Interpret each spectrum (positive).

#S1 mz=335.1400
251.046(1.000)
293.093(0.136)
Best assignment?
Ion C18H24O4P+, likely [M+H]+ of C18H23O4P; structure open. Class: Organic phosphoric acids and derivatives. Confidence 0.98. RT 1347 s.
Peak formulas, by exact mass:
- 293.093: C15H18O4P+ (C3H6 lost)
- 251.046: C12H12O4P+ (C6H12 lost)
Structure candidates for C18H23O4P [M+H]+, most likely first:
- bis(2-propan-2-ylphenyl) hydrogen phosphate, CC(C)c1ccccc1OP(=O)(O)Oc1ccccc1C(C)C 0.06
- bis(4-propan-2-ylphenyl) hydrogen phosphate, CC(C)c1ccc(OP(=O)(O)Oc2ccc(C(C)C)cc2)cc1 0.06
- bis(3-propan-2-ylphenyl) hydrogen phosphate, CC(C)c1cccc(OP(=O)(O)Oc2cccc(C(C)C)c2)c1 0.06
- none of these 0.82

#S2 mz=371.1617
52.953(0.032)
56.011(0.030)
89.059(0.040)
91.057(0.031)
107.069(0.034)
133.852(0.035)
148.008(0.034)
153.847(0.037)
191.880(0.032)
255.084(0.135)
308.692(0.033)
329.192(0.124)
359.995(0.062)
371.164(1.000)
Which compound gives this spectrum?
Unassigned. RT 1353 s.

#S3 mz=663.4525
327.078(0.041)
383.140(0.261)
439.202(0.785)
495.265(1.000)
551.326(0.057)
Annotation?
No confident match or formula. RT 1368 s.

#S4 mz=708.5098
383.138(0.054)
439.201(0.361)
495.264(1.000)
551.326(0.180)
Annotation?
Unassigned. RT 1369 s.

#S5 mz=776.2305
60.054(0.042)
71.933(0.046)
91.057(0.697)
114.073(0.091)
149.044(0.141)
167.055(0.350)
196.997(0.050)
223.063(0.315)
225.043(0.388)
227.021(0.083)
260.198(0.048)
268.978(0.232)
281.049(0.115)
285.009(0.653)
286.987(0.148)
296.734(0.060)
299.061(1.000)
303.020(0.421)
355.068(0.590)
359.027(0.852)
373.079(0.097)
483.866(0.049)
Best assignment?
Unknown. RT 1369 s.

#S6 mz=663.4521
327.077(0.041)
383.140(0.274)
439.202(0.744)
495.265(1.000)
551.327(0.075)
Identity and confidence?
Unknown. RT 1370 s.

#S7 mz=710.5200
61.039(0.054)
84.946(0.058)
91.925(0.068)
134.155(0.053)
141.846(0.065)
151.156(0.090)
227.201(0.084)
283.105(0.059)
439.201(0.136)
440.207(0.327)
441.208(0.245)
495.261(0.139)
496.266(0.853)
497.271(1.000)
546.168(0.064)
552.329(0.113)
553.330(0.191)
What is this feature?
Unknown. RT 1376 s.

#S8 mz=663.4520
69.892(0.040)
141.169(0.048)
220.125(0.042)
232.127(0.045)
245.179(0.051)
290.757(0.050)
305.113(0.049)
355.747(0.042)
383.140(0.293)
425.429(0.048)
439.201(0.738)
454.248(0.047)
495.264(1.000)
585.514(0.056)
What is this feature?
Unknown. RT 1386 s.

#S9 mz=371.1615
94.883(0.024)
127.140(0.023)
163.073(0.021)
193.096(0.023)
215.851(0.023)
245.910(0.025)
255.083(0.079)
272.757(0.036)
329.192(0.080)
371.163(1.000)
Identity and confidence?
No annotation. RT 1388 s.

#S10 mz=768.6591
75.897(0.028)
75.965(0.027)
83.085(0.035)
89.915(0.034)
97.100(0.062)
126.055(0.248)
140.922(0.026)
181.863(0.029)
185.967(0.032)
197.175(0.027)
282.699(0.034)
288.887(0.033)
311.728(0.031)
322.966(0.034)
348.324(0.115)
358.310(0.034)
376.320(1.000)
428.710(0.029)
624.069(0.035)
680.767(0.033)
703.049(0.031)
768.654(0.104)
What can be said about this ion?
No confident match or formula. RT 1420 s.

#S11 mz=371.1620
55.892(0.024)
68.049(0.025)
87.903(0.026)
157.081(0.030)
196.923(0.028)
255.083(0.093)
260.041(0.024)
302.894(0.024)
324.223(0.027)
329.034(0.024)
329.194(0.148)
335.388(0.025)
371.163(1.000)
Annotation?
No annotation. RT 1437 s.

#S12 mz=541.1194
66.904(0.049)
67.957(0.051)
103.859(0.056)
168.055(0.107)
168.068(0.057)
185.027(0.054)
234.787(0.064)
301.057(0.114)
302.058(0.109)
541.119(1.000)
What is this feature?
No confident match or formula. RT 1448 s.

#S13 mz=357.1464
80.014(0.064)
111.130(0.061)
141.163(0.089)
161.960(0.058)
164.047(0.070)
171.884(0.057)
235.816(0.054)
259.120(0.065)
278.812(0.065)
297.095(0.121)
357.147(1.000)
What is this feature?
Unknown. RT 1475 s.

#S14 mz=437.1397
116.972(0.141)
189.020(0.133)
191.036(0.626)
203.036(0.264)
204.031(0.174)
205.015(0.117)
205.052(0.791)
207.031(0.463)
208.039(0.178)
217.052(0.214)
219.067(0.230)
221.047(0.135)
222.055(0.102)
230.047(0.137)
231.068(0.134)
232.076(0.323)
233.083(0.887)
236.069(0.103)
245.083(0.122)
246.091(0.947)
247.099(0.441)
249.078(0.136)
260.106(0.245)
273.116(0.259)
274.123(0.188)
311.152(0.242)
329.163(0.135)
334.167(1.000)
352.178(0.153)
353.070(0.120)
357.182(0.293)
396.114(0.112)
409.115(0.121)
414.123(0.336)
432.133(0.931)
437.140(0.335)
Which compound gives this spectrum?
No annotation. RT 1495 s.

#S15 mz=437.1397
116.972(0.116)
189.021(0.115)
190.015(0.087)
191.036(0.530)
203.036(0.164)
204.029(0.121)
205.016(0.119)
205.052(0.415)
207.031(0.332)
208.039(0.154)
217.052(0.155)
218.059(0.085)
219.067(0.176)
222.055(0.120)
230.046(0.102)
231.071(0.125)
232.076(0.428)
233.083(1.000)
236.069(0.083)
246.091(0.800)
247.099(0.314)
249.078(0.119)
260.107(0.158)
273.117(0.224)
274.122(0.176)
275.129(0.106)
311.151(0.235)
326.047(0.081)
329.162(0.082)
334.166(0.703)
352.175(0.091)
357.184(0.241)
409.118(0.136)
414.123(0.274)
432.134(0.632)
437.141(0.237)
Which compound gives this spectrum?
No confident match or formula. RT 1496 s.

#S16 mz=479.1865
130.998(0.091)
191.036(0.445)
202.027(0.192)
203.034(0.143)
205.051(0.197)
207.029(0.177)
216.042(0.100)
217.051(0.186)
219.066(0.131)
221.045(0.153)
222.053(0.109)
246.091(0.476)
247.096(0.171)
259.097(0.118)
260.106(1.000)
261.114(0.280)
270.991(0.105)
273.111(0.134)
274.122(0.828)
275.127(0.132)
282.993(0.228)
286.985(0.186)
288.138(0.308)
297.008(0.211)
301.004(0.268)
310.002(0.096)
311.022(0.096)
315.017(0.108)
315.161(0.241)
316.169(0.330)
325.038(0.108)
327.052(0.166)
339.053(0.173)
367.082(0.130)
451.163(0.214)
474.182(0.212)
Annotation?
No annotation. RT 1496 s.

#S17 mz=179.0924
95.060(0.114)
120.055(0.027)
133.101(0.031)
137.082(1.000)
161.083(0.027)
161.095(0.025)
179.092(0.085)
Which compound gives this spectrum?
The ion is C8H11N4O+. Confidence 1.00. RT 1504 s.
Peak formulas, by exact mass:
- 179.092: C8H11N4O+ (precursor)
- 137.082: C6H9N4+ (C2H2O lost)
- 95.060: C5H7N2+ (C3H4N2O lost)

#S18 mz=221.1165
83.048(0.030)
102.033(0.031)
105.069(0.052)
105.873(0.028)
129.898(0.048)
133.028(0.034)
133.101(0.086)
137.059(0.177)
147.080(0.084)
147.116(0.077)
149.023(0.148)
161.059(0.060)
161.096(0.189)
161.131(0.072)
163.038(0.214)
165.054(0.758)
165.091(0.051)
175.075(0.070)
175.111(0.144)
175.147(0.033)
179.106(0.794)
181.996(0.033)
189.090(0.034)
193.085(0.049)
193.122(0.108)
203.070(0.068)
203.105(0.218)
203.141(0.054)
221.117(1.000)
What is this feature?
The ion is C13H17O3+. Confidence 1.00. RT 1505 s.
Peak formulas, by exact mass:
- 221.117: C13H17O3+ (precursor)
- 203.105: C13H15O2+ (H2O lost)
- 193.122: C12H17O2+ (CO lost)
- 193.085: C11H13O3+ (C2H4 lost)
- 189.090: C12H13O2+ (CH4O lost)
- 179.106: C11H15O2+ (C2H2O lost)
- 175.111: C12H15O+ (CH2O2 lost)
- 175.075: C11H11O2+ (C2H6O lost)
- 165.091: C10H13O2+ (C3H4O lost)
- 165.054: C9H9O3+ (C4H8 lost)
- 163.038: C9H7O3+ (C4H10 lost)
- 161.096: C11H13O+ (C2H4O2 lost)
- 161.059: C10H9O2+ (C3H8O lost)
- 149.023: C8H5O3+ (C5H12 lost)
- 147.116: C11H15+ (C2H2O3 lost)
- 147.080: C10H11O+ (C3H6O2 lost)
- 137.059: C8H9O2+ (C5H8O lost)
- 133.101: C10H13+ (C3H4O3 lost)
- 133.028: C8H5O2+ (C5H12O lost)
- 105.069: C8H9+ (C5H8O3 lost)

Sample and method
Source given for the study: environmental samples
Instrument: Q Exactive
Preparation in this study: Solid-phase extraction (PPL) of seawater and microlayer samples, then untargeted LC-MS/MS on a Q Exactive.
Setting: seaspray mesocosm
Extract: solid-phase extraction (PPL)
Material: dissolved organic matter
Title: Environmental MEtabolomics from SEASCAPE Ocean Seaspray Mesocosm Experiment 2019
